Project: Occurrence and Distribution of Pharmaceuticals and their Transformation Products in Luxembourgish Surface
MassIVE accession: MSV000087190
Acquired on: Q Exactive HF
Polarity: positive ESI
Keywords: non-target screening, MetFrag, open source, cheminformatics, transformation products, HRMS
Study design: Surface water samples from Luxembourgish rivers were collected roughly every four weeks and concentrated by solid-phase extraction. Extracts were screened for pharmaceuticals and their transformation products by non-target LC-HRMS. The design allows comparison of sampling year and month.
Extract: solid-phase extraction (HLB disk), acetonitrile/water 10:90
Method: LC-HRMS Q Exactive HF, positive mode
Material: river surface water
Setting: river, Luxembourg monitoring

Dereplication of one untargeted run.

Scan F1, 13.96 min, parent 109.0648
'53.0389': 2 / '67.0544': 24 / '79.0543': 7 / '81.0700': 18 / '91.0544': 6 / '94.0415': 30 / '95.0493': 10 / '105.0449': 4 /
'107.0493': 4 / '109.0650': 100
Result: The ion is C7H9O+.
Peak formulas, by exact mass: m/z 53.0389 C4H5+ (C3H4O lost); m/z 67.0544 C5H7+ (C2H2O lost); m/z 79.0543 C6H7+ (CH2O lost); m/z 81.0700 C6H9+ (CO lost); m/z 91.0544 C7H7+ (H2O lost); m/z 94.0415 C6H6O+•; m/z 95.0493 C6H7O+ (CH2 lost); m/z 109.0650 C7H9O+ (precursor)

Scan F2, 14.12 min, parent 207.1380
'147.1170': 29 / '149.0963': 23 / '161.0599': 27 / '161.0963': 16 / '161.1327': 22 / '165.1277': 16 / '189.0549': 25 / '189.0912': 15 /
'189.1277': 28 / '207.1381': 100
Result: The ion is C13H19O2+.
Peak formulas, by exact mass: m/z 147.1170 C11H15+ (C2H4O2 lost); m/z 149.0963 C10H13O+ (C3H6O lost); m/z 161.0963 C11H13O+ (C2H6O lost); m/z 161.1327 C12H17+ (CH2O2 lost); m/z 165.1277 C11H17O+ (C2H2O lost); m/z 189.1277 C13H17O+ (H2O lost); m/z 207.1381 C13H19O2+ (precursor)

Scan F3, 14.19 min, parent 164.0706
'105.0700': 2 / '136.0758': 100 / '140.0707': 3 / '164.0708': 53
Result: The ion is C9H10NO2+.
Peak formulas, by exact mass: m/z 136.0758 C8H10NO+ (CO lost); m/z 164.0708 C9H10NO2+ (precursor)

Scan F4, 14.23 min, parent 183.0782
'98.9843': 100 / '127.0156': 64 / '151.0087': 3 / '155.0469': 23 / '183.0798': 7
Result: C6H15O4P, seen as [M+H]+; assigned to Triethyl phosphate, CCOP(=O)(OCC)OCC.
Chance of each structure for C6H15O4P [M+H]+: Triethyl phosphate, CCOP(=O)(OCC)OCC (98%); none of these (2%)
Peak formulas, by exact mass: m/z 98.9843 H4O4P+ (C6H12 lost); m/z 127.0156 C2H8O4P+ (C4H8 lost); m/z 155.0469 C4H12O4P+ (C2H4 lost); m/z 183.0798 C6H16O4P+ (precursor)

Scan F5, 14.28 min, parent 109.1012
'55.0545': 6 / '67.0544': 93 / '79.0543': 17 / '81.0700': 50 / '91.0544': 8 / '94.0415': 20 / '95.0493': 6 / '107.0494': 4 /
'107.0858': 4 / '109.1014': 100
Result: The ion is C8H13+. Possibly formed in the source.
Peak formulas, by exact mass: m/z 55.0545 C4H7+ (C4H6 lost); m/z 67.0544 C5H7+ (C3H6 lost); m/z 79.0543 C6H7+ (C2H6 lost); m/z 81.0700 C6H9+ (C2H4 lost); m/z 109.1014 C8H13+ (precursor)

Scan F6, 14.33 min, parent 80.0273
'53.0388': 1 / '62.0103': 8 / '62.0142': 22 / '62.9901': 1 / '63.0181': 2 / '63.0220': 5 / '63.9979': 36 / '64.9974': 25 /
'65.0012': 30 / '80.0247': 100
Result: No annotation.

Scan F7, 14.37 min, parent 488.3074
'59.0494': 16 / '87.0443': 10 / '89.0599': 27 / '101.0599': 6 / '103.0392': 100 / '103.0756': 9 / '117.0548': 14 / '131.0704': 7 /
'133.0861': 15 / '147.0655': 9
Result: Ion C21H46NO11+, likely [M+NH4]+ of C21H42O11; structure open.
Chance of each structure for C21H42O11 [M+NH4]+: CCOC(=O)COCCOCCOCCOCCOCCOCCOCCOCCOC (10%); CCOCCOCCOCCOCCOCCOCCOCCOCCOCC(=O)OC (5%); CC(C)(C)OC(=O)COCCOCCOCCOCCOCCOCCOCCOCO (in silico) (4%); none of these (81%)
Peak formulas, by exact mass: m/z 59.0494 C3H7O+; m/z 87.0443 C4H7O2+; m/z 89.0599 C4H9O2+; m/z 101.0599 C5H9O2+; m/z 103.0392 C4H7O3+; m/z 103.0756 C5H11O2+; m/z 117.0548 C5H9O3+; m/z 131.0704 C6H11O3+; m/z 133.0861 C6H13O3+; m/z 147.0655 C6H11O4+

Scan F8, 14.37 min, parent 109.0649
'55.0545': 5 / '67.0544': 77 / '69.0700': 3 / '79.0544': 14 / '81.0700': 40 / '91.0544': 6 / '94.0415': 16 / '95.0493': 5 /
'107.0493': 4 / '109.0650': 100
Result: The ion is C7H9O+.
Peak formulas, by exact mass: m/z 55.0545 C4H7+ (C3H2O lost); m/z 67.0544 C5H7+ (C2H2O lost); m/z 79.0544 C6H7+ (CH2O lost); m/z 81.0700 C6H9+ (CO lost); m/z 91.0544 C7H7+ (H2O lost); m/z 94.0415 C6H6O+•; m/z 95.0493 C6H7O+ (CH2 lost); m/z 109.0650 C7H9O+ (precursor)
